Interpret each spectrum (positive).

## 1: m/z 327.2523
(327.2522,100) "C19H35O4+ precursor"; (101.0596,91) "C5H9O2+"; (95.0854,53) "C7H11+"; (69.0699,50) "C5H9+"; (97.1010,48) "C7H13+"; (129.0544,47) "C6H9O3+ loss of C13H26O"; (113.0959,47) "C7H13O+"; (83.0854,45) "C6H11+"; (111.0439,41) "C6H7O2+"; (81.0698,41) "C6H9+"; (85.1010,39) "C6H13+"; (147.0649,36); (271.2263,35); (309.2417,34) "C19H33O3+ loss of H2O"
Identity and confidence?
Level 3: related to FA 18:1, with +CO2 (+43.9898 Da). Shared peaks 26, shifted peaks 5. Formula C19H34O4, [M+H]+. The formula is firmer than the structure. Observed at 6.2 min.

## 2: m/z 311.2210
(293.2109,100) "C18H29O3+ loss of H2O"; (111.0439,34) "C6H7O2+"; (129.0544,31) "C6H9O3+ loss of C12H22O"; (101.0596,26) "C5H9O2+"; (95.0854,24) "C7H11+"; (109.1011,18) "C8H13+"; (81.0698,18) "C6H9+"; (147.0650,16) "C6H11O4+ loss of C12H20"; (275.2003,15) "C18H27O2+ loss of 2 H2O"; (67.0543,14) "C5H7+"; (83.0854,13) "C6H11+"; (55.0545,10) "C4H7+"; (294.2143,10); (107.0854,9) "C8H11+"
Which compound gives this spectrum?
The ion is C18H31O4+. Observed at 6.2 min.

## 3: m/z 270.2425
(95.0854,100) "C7H11+ loss of C9H21NO2"; (81.0698,69) "C6H9+ loss of C10H23NO2"; (109.1010,67) "C8H13+ loss of C8H19NO2"; (217.1947,50) "C16H25+ loss of 2 H2O + NH3"; (235.2052,50) "C16H27O+ loss of H2O + NH3"; (207.2104,36) "C15H27+ loss of CH5NO2"; (57.0701,34) "C4H9+"; (123.1166,33) "C9H15+ loss of C7H17NO2"; (69.0698,32) "C5H9+"; (83.0854,31) "C6H11+ loss of C10H21NO2"; (270.2422,30) "C16H32NO2+ precursor"; (67.0542,28) "C5H7+"; (97.1011,27) "C7H13+ loss of C9H19NO2"; (121.1009,24) "C9H13+ loss of C7H19NO2"
Annotation?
The ion is C16H32NO2+. Observed at 6.2 min.

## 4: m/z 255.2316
(57.0701,100) "C4H9+ loss of C12H22O2"; (69.0699,94) "C5H9+ loss of C11H22O2"; (83.0854,91) "C6H11+ loss of C10H20O2"; (219.2105,86) "C16H27+ loss of 2 H2O"; (71.0855,75) "C5H11+ loss of C11H20O2"; (97.1011,74) "C7H13+ loss of C9H18O2"; (95.0854,71) "C7H11+ loss of C9H20O2"; (81.0698,70) "C6H9+ loss of C10H22O2"; (135.1167,69) "C10H15+ loss of C6H16O2"; (121.1010,63) "C9H13+ loss of C7H18O2"; (255.2313,62) "C16H31O2+ precursor"; (149.1323,56); (237.2210,54) "C16H29O+ loss of H2O"; (107.0854,48) "C8H11+ loss of C8H20O2"
What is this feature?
The ion is C16H31O2+. Observed at 6.2 min.

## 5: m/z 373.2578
(111.0439,100) "C6H7O2+"; (101.0596,80) "C5H9O2+"; (129.0544,68) "C6H9O3+"; (227.2001,39) "C14H27O2+ loss of C6H10O4"; (209.1897,36) "C14H25O+ loss of C6H12O5"; (147.0649,31) "C6H11O4+"; (191.1792,30) "C14H23+ loss of C6H14O6"; (83.0490,17) "C5H7O+"; (55.0545,16) "C4H7+"; (135.1166,11) "C10H15+"; (95.0854,9) "C7H11+"; (69.0699,9) "C5H9+"; (83.0854,9) "C6H11+"; (109.1010,9) "C8H13+"
Which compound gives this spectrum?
C20H37O6+; most likely C20H36O6 as [M+H]+. No structure assigned. Observed at 6.3 min.

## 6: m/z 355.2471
(111.0438,100) "C6H7O2+"; (101.0595,91) "C5H9O2+"; (129.0543,59) "C6H9O3+"; (147.0649,28) "C6H11O4+"; (191.1791,24) "C14H23+ loss of C6H12O5"; (83.0490,23) "C5H7O+"; (209.1896,23) "C14H25O+ loss of C6H10O4"; (55.0545,22) "C4H7+"; (135.1165,13) "C10H15+"; (69.0698,12) "C5H9+"; (95.0854,12) "C7H11+"; (121.1009,11) "C9H13+"; (83.0854,11) "C6H11+"; (109.1010,10) "C8H13+"
Best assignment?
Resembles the [M+H-H2O]+ spectrum of 6,15-diketo-13,14-dihydroprostaglandinf1alpha (CCCCCC(=O)CCC1C(O)CC(O)C1CC(=O)CCCCC(=O)O, m/z 353.2323); the precursor differs by +H2. (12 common, 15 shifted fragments) Ion formula C20H35O5+. Treat the relationship as a lead only. Observed at 6.3 min.

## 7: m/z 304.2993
(304.2992,100) "C21H38N+ precursor"; (91.0540,39) "C7H7+"; (212.2368,23) "C14H30N+ loss of C7H8"; (58.0653,13) "C3H8N+"; (113.0595,2); (213.2403,2); (92.0574,1)
What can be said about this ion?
[M]+ of C21H38N: Benzododecinium, CCCCCCCCCCCC[N+](C)(C)Cc1ccccc1, or an isomer much like it. Observed at 6.3 min.
Chance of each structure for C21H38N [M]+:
- Benzododecinium, CCCCCCCCCCCC[N+](C)(C)Cc1ccccc1 97%
- not listed 3%

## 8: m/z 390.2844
(149.0231,100) "C8H5O3+"; (227.2001,42) "C14H27O2+ loss of C6H13NO4"; (129.0544,41) "C6H9O3+"; (111.0439,39) "C6H7O2+"; (101.0596,38) "C5H9O2+"; (147.0649,36) "C6H11O4+"; (209.1896,24) "C14H25O+ loss of C6H15NO5"; (71.0855,23) "C5H11+"; (191.1792,17) "C14H23+ loss of C6H17NO6"; (57.0701,16) "C4H9+"; (95.0854,14) "C7H11+"; (167.0336,13) "C8H7O4+"; (355.2482,13) "C20H35O5+ loss of H2O + NH3"; (109.1010,12) "C8H13+"
Identity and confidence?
C20H40NO6+; most likely C20H36O6 as [M+NH4]+. No structure assigned. Observed at 6.4 min.

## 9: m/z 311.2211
(95.0854,100) "C7H11+"; (293.2126,87); (81.0698,85) "C6H9+"; (109.1011,79) "C8H13+"; (125.0959,61) "C8H13O+ loss of C10H18O3"; (275.2012,57) "C18H27O2+ loss of 2 H2O"; (67.0543,52) "C5H7+"; (69.0699,51) "C5H9+"; (57.0701,46) "C4H9+"; (121.1011,45) "C9H13+ loss of C9H18O4"; (83.0854,43) "C6H11+"; (97.1012,42) "C7H13+"; (135.1165,42) "C10H15+ loss of C8H16O4"; (93.0698,41) "C7H9+"
What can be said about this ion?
The ion is C18H31O4+. Observed at 6.4 min.

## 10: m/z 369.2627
(189.1118,100) "C9H17O4+ loss of C12H20O"; (125.0959,85) "C8H13O+"; (97.1010,70) "C7H13+"; (83.0854,30) "C6H11+"; (107.0854,23) "C8H11+"; (81.0698,19) "C6H9+"; (153.0907,18) "C9H13O2+"; (55.0545,18) "C4H7+"; (328.0807,17); (95.0854,16) "C7H11+"; (69.0699,14) "C5H9+"; (67.0542,14) "C5H7+"; (163.1478,13) "C12H19+"; (171.1012,13) "C9H15O3+ loss of C12H22O2"
Best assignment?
Ion formula probably C21H37O5+. Observed at 6.4 min.

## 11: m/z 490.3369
(455.3000,100) "C25H43O7+ loss of H2O + NH3"; (101.0596,96) "C5H9O2+"; (327.2519,67) "C19H35O4+ loss of C6H13NO4"; (203.0910,65) "C9H15O5+"; (189.1119,61) "C9H17O4+"; (185.0806,60) "C9H13O4+"; (83.0854,49) "C6H11+"; (125.0959,48) "C8H13O+"; (95.0854,47) "C7H11+"; (97.1011,44) "C7H13+"; (111.0439,43) "C6H7O2+"; (129.0543,37) "C6H9O3+"; (81.0698,36) "C6H9+"; (271.2260,35) "C16H31O3+"
What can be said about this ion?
The ion is C25H48NO8+. Another ion of the same compound would help confirm this. Observed at 6.4 min.

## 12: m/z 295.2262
(95.0853,100) "C7H11+"; (249.2207,83) "C17H29O+ loss of CH2O2"; (231.2102,78) "C17H27+ loss of CH2O2 + H2O"; (83.0853,75) "C6H11+"; (81.0697,68) "C6H9+"; (57.0701,67) "C4H9+"; (109.1010,65) "C8H13+ loss of C10H18O3"; (69.0698,63) "C5H9+"; (175.1478,55) "C13H19+ loss of C5H12O3"; (71.0854,55) "C5H11+"; (97.1010,55) "C7H13+ loss of C11H18O3"; (137.0958,52) "C9H13O+ loss of C9H18O2"; (121.1010,48) "C9H13+ loss of C9H18O3"; (107.0853,43) "C8H11+ loss of C10H20O3"
Best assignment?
The ion is C18H31O3+. Observed at 6.5 min.

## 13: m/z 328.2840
(310.2734,100) "C19H36NO2+ loss of H2O"; (95.0853,48) "C7H11+"; (81.0698,38) "C6H9+"; (109.1010,28) "C8H13+"; (83.0854,20) "C6H11+"; (69.0698,19) "C5H9+"; (57.0701,17) "C4H9+"; (97.1010,17) "C7H13+"; (67.0542,16) "C5H7+"; (71.0855,15) "C5H11+"; (123.1166,14) "C9H15+"; (311.2772,12); (121.1009,10) "C9H13+"; (85.1010,10) "C6H13+"
Identity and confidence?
The ion is C19H38NO3+. Observed at 6.5 min.

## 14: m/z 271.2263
(271.2263,100) "C16H31O3+ precursor"; (99.0803,58) "C6H11O+ loss of C10H20O2"; (69.0699,50) "C5H9+"; (71.0855,49) "C5H11+"; (95.0854,48) "C7H11+ loss of C9H20O3"; (97.1010,47) "C7H13+ loss of C9H18O3"; (83.0854,45) "C6H11+ loss of C10H20O3"; (81.0698,40) "C6H9+ loss of C10H22O3"; (217.1947,36); (109.1010,33) "C8H13+ loss of C8H18O3"; (57.0701,29) "C4H9+"; (113.0959,29) "C7H13O+ loss of C9H18O2"; (111.1166,27) "C8H15+ loss of C8H16O3"; (121.1010,25) "C9H13+ loss of C7H18O3"
Identity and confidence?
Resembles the [M+H]+ spectrum of FA 16:1 (m/z 255.2319); the precursor differs by +O. (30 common, 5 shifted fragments) That gives C16H30O3 ([M+H]+). Most simply an extra oxygen (hydroxylated or oxidized form), position undetermined. The scaffold is a hypothesis. Observed at 6.6 min.

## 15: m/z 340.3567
(155.1426,100) "C10H19O+ loss of C12H27N"; (340.3565,46) "C22H46NO+ precursor"; (186.2213,14) "C12H28N+ loss of C10H18O"; (71.0491,8) "C4H7O+"; (156.1460,6); (95.0853,5) "C7H11+"; (113.0958,5) "C7H13O+"; (85.1010,5) "C6H13+"; (81.0697,4) "C6H9+"; (57.0700,1); (67.0542,1); (69.0698,1); (109.1010,1); (187.2250,1)
What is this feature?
The ion is C22H46NO+. Observed at 6.6 min.

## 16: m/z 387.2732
(111.0439,100) "C6H7O2+"; (101.0596,94) "C5H9O2+"; (129.0544,74) "C6H9O3+"; (147.0649,51) "C6H11O4+"; (223.2053,42) "C15H27O+ loss of C6H12O5"; (241.2157,41) "C15H29O2+ loss of C6H10O4"; (205.1948,30) "C15H25+ loss of C6H14O6"; (55.0545,22) "C4H7+"; (83.0490,19) "C5H7O+"; (83.0854,15) "C6H11+"; (69.0699,13) "C5H9+"; (135.1166,12) "C10H15+"; (81.0698,12) "C6H9+"; (95.0854,12) "C7H11+"
Best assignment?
C21H39O6+; most likely C21H38O6 as [M+H]+. No structure assigned. Likely class: Fatty Acyls. Observed at 6.6 min.

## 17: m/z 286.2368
(226.2162,100) "C14H28NO+ loss of C2H4O2"; (113.0595,49) "C6H9O2+ loss of C10H23NO"; (90.0548,30) "C3H8NO2+ loss of C13H24O"; (95.0854,16) "C7H11+ loss of C9H21NO3"; (81.0698,14) "C6H9+"; (57.0701,12) "C4H9+"; (83.0854,10) "C6H11+"; (97.1011,9) "C7H13+ loss of C9H19NO3"; (69.0699,9) "C5H9+"; (109.1010,8) "C8H13+ loss of C8H19NO3"; (244.2269,8) "C14H30NO2+ loss of C2H2O"; (227.2195,8); (71.0855,6) "C5H11+"; (62.0602,6) "C2H8NO+"
Annotation?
The ion is C16H32NO3+. Observed at 6.6 min.

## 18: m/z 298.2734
(95.0854,100) "C7H11+"; (83.0854,100) "C6H11+"; (97.1011,90) "C7H13+"; (69.0699,85) "C5H9+"; (81.0698,77) "C6H9+"; (57.0701,76) "C4H9+"; (109.1010,72) "C8H13+ loss of C10H23NO2"; (298.2731,71) "C18H36NO2+ precursor"; (113.0959,47) "C7H13O+ loss of C11H23NO"; (111.1167,45) "C8H15+ loss of C10H21NO2"; (85.1011,43) "C6H13+"; (123.1166,38) "C9H15+ loss of C9H21NO2"; (71.0855,37) "C5H11+"; (67.0543,36) "C5H7+"
Best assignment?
The ion is C18H36NO2+. Observed at 6.7 min.

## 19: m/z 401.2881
(203.1274,100) "C10H19O4+ loss of C12H22O2"; (189.1118,80); (125.0959,58) "C8H13O+"; (139.1115,55) "C9H15O+"; (97.1010,54) "C7H13+"; (226.2161,43); (121.1010,41) "C9H13+"; (217.1429,38) "C11H21O4+ loss of C11H20O2"; (81.0698,33) "C6H9+"; (83.0854,29) "C6H11+"; (95.0853,26) "C7H11+"; (135.1166,25) "C10H15+"; (69.0698,24) "C5H9+"; (107.0854,22) "C8H11+"
Best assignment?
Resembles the [M+H-H2O]+ spectrum of 16-hydroxypalmitic acid (O=C(O)CCCCCCCCCCCCCCCO, m/z 255.2319); the precursor differs by +C6H10O4. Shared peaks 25, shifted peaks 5. That gives C22H41O6+. Treat the relationship as a lead only. Observed at 6.7 min.

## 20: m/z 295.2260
(277.2157,100) "C18H29O2+ loss of H2O"; (151.1115,52) "C10H15O+ loss of C8H16O2"; (81.0698,36) "C6H9+"; (95.0854,29) "C7H11+"; (109.1011,25) "C8H13+ loss of C10H18O3"; (93.0697,25) "C7H9+"; (67.0543,25) "C5H7+"; (69.0699,23) "C5H9+"; (107.0854,23) "C8H11+ loss of C10H20O3"; (71.0855,22) "C5H11+"; (295.2291,21) "C18H31O3+ precursor"; (133.1010,20) "C10H13+ loss of C8H18O3"; (95.0490,19) "C6H7O+"; (57.0701,17) "C4H9+"
What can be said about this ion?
C18H31O3+; most likely C18H30O3 as [M+H]+. No structure assigned. Likely class: Fatty Acyls. Observed at 6.8 min.

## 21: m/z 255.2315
(83.0854,100) "C6H11+ loss of C10H20O2"; (57.0701,99) "C4H9+ loss of C12H22O2"; (69.0699,92) "C5H9+ loss of C11H22O2"; (219.2104,86) "C16H27+ loss of 2 H2O"; (71.0854,79) "C5H11+ loss of C11H20O2"; (95.0854,72) "C7H11+ loss of C9H20O2"; (81.0698,72) "C6H9+ loss of C10H22O2"; (97.1010,70) "C7H13+ loss of C9H18O2"; (135.1167,61) "C10H15+ loss of C6H16O2"; (121.1010,58) "C9H13+ loss of C7H18O2"; (149.1322,51); (237.2209,49) "C16H29O+ loss of H2O"; (109.1011,48) "C8H13+ loss of C8H18O2"; (85.1010,42) "C6H13+ loss of C10H18O2"
Which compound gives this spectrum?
The ion is C16H31O2+. Likely class: Fatty Acyls. Observed at 6.8 min.

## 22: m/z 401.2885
(111.0438,100) "C6H7O2+"; (101.0596,99) "C5H9O2+"; (129.0543,75) "C6H9O3+"; (147.0649,51) "C6H11O4+"; (237.2208,37) "C16H29O+ loss of C6H12O5"; (255.2313,35) "C16H31O2+ loss of C6H10O4"; (219.2103,27) "C16H27+ loss of C6H14O6"; (55.0544,24) "C4H7+"; (83.0490,20) "C5H7O+"; (83.0854,18) "C6H11+"; (57.0701,16) "C4H9+"; (95.0853,13) "C7H11+"; (97.1010,13) "C7H13+"; (135.1166,13) "C10H15+"
Which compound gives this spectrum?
C22H41O6+; most likely C22H40O6 as [M+H]+. No structure assigned. Observed at 6.9 min.

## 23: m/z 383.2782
(111.0438,100) "C6H7O2+"; (101.0595,100) "C5H9O2+"; (129.0543,67) "C6H9O3+"; (147.0648,36) "C6H11O4+"; (237.2208,28) "C16H29O+ loss of C6H10O4"; (55.0544,27) "C4H7+"; (83.0490,26) "C5H7O+"; (219.2103,23) "C16H27+ loss of C6H12O5"; (83.0853,18) "C6H11+"; (81.0697,15) "C6H9+"; (95.0853,14) "C7H11+"; (135.1165,13) "C10H15+"; (69.0698,13) "C5H9+"; (97.1010,13) "C7H13+"
Identity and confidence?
The ion is C22H39O5+. Observed at 6.9 min.

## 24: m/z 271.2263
(95.0854,100) "C7H11+ loss of C9H20O3"; (81.0698,76) "C6H9+ loss of C10H22O3"; (217.1947,61) "C16H25+ loss of 3 H2O"; (109.1010,60) "C8H13+ loss of C8H18O3"; (235.2052,59) "C16H27O+ loss of 2 H2O"; (271.2261,41) "C16H31O3+ precursor"; (69.0698,40) "C5H9+"; (123.1166,37) "C9H15+ loss of C7H16O3"; (83.0854,34) "C6H11+ loss of C10H20O3"; (97.1011,31) "C7H13+ loss of C9H18O3"; (207.2104,29); (67.0542,27) "C5H7+"; (57.0701,22) "C4H9+"; (229.2352,22)
Which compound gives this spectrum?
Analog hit: 8-hydroxy-8-(3-octyloxiran-2-yl)octanoic acid | CCCCCCCCC1OC1C(O)CCCCCCC(=O)O | [M+H]+ | delta -44.0262 | -C2H4O. (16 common, 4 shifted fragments) That gives C16H30O3 ([M+H]+). The link is tentative. Observed at 6.9 min.

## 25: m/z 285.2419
(95.0854,100) "C7H11+ loss of C10H22O3"; (285.2420,99) "C17H33O3+ precursor"; (57.0701,95) "C4H9+"; (83.0854,84) "C6H11+"; (69.0699,83) "C5H9+"; (81.0698,81) "C6H9+"; (97.1010,77) "C7H13+ loss of C10H20O3"; (109.1010,69) "C8H13+ loss of C9H20O3"; (85.1010,58) "C6H13+"; (231.2103,56) "C17H27+ loss of 3 H2O"; (113.0959,55) "C7H13O+ loss of C10H20O2"; (123.1166,45) "C9H15+ loss of C8H18O3"; (111.1166,43) "C8H15+ loss of C9H18O3"; (71.0855,41) "C5H11+"
Best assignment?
The ion is C17H33O3+. Observed at 7.0 min.

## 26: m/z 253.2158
(95.0854,100) "C7H11+ loss of C9H18O2"; (81.0698,74) "C6H9+ loss of C10H20O2"; (109.1010,61) "C8H13+ loss of C8H16O2"; (69.0699,50) "C5H9+ loss of C11H20O2"; (217.1949,39) "C16H25+ loss of 2 H2O"; (83.0854,36) "C6H11+ loss of C10H18O2"; (235.2053,33) "C16H27O+ loss of H2O"; (67.0542,33) "C5H7+ loss of C11H22O2"; (123.1166,33) "C9H15+ loss of C7H14O2"; (97.1010,32) "C7H13+ loss of C9H16O2"; (57.0701,28) "C4H9+ loss of C12H20O2"; (225.2211,23) "C15H29O+ loss of CO"; (121.1010,18) "C9H13+ loss of C7H16O2"; (135.1166,18) "C10H15+ loss of C6H14O2"
Identity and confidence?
The ion is C16H29O2+. Observed at 7.0 min.

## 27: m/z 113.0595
(113.0595,100) "C6H9O2+ precursor"; (69.0335,55) "C4H5O+ loss of C2H4O"; (95.0490,11) "C6H7O+ loss of H2O"; (67.0542,9) "C5H7+ loss of CH2O2"; (71.0491,6) "C4H7O+ loss of C2H2O"; (68.0495,6); (79.0542,5); (96.0806,5); (86.0600,4); (69.0699,3) "C5H9+ loss of CO2"; (70.0650,2); (70.0287,2); (96.0441,2); (97.0646,2)
Which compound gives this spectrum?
The ion is C6H9O2+. Observed at 7.0 min.
Chance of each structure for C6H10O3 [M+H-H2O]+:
- (Hydroxyethyl)methacrylate, C=C(C)C(=O)OCCO 38%
- not listed 62%

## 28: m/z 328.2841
(310.2735,100) "C19H36NO2+ loss of H2O"; (282.2786,85) "C18H36NO+ loss of CH2O2"; (86.0599,67) "C4H8NO+"; (328.2861,24) "C19H38NO3+ precursor"; (104.0704,19) "C4H10NO2+"; (200.2371,15) "C13H30N+ loss of C6H8O3"; (95.0854,13) "C7H11+"; (311.2769,11); (81.0698,11) "C6H9+"; (57.0701,10) "C4H9+"; (283.2823,9); (69.0698,9) "C5H9+"; (109.1011,8) "C8H13+"; (83.0854,8) "C6H11+"
Best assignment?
C19H38NO3+; most likely C19H37NO3 as [M+H]+. No structure assigned. Observed at 7.1 min.

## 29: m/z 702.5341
(89.0595,100) "C4H9O2+"; (133.0857,66) "C6H13O3+"; (71.0855,46) "C5H11+"; (57.0701,41) "C4H9+"; (85.1011,30) "C6H13+"; (177.1119,22) "C8H17O4+"; (87.0439,14) "C4H7O2+"; (117.0908,10) "C6H13O2+"; (73.0647,7) "C4H9O+"; (702.5333,7) "C35H76NO12+ precursor"; (69.0699,7) "C5H9+"; (685.5089,6) "C35H73O12+ loss of NH3"; (130.0862,6); (97.1011,6) "C7H13+"
Best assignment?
C35H76NO12+; most likely C35H72O12 as [M+NH4]+. No structure assigned. Observed at 7.1 min.
Chance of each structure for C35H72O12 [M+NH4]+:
- CCCCCCCCCCCCCOCCOCCOCCOCCOCCOCCOCCOCCOCCOCCOCCO 30%
- CC(C)CCCCCCCCCCOCCOCCOCCOCCOCCOCCOCCOCCOCCOCCOCCO 8%
- not listed 62%

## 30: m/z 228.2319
(228.2318,100) "C14H30NO+ precursor"; (95.0854,57) "C7H11+ loss of C7H19NO"; (109.1011,41) "C8H13+ loss of C6H17NO"; (175.1478,36); (83.0854,28) "C6H11+ loss of C8H19NO"; (81.0698,28) "C6H9+ loss of C8H21NO"; (97.1010,20) "C7H13+ loss of C7H17NO"; (67.0542,17) "C5H7+ loss of C9H23NO"; (193.1585,17); (69.0699,14) "C5H9+ loss of C9H21NO"; (163.9646,14); (133.1010,12); (211.2052,10) "C14H27O+ loss of NH3"; (55.0545,10) "C4H7+ loss of C10H23NO"
Best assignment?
C14H30NO+; most likely C14H29NO as [M+H]+. No structure assigned. Observed at 7.1 min.
Chance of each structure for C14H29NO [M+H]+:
- 2-aminotetradec-3-en-1-ol, CCCCCCCCCCC=CC(N)CO 27%
- not listed 73%

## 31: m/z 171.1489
(171.1489,100) "C9H19N2O+ precursor"; (89.0708,58) "C3H9N2O+ loss of C6H10"; (130.0497,42); (72.0443,34) "C3H6NO+ loss of C6H13N"; (84.0443,23) "C4H6NO+ loss of C5H13N"; (83.0854,10) "C6H11+ loss of C3H8N2O"; (55.0544,4) "C4H7+ loss of C5H12N2O"; (125.0959,4) "C8H13O+ loss of CH6N2"; (153.0907,4); (107.0853,3) "C8H11+ loss of CH8N2O"; (69.0699,3) "C5H9+ loss of C4H10N2O"; (111.0803,2) "C7H11O+ loss of C2H8N2"; (109.1008,2) "C8H13+ loss of CH6N2O"; (97.0647,2)
Identity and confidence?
C9H19N2O+; most likely C9H18N2O as [M+H]+. No structure assigned. Observed at 7.2 min.
Chance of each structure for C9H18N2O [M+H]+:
- 3-Cyclohexyl-1,1-dimethylurea, CN(C)C(=O)NC1CCCCC1 14%
- not listed 86%

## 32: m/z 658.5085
(89.0595,100) "C4H9O2+"; (133.0857,67) "C6H13O3+"; (71.0855,46) "C5H11+"; (57.0701,42) "C4H9+"; (85.1011,31) "C6H13+"; (177.1119,25) "C8H17O4+"; (87.0439,11) "C4H7O2+"; (641.4841,9) "C33H69O11+ loss of NH3"; (658.5089,8) "C33H72NO11+ precursor"; (117.0909,8) "C6H13O2+"; (73.0647,7) "C4H9O+"; (69.0699,6) "C5H9+"; (130.0861,6); (221.1379,6) "C10H21O5+"
Identity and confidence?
The ion is C33H72NO11+. Observed at 7.2 min.

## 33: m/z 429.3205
(429.3173,100) "C24H45O6+ precursor"; (217.1431,61) "C11H21O4+"; (231.1587,46) "C12H23O4+ loss of C12H22O2"; (135.1167,44) "C10H15+"; (245.1744,39); (95.0854,33) "C7H11+"; (81.0698,32) "C6H9+"; (153.1271,28) "C10H17O+"; (69.0699,26) "C5H9+"; (83.0854,26) "C6H11+"; (149.1323,25) "C11H17+"; (259.1900,24); (107.0854,19) "C8H11+"; (121.1010,19) "C9H13+"
Which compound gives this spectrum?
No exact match. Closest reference: FA 18:1 ([M+H]+ 283.2632), shifted by +146.0579 (+C6H10O4). (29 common, 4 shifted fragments) Ion C24H45O6+, neutral C24H44O6. Treat the relationship as a lead only. Observed at 7.2 min.

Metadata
Source given for the study: built environment
MS platform: Q Exactive
Preparation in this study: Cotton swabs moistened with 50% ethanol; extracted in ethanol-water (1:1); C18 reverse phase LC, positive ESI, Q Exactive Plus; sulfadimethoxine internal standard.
This injection: setting: research building; extract: 50% ethanol; material: metal surface swab; method: C18 positive ESI Q Exactive Plus; surface location: stair_handrail
Title: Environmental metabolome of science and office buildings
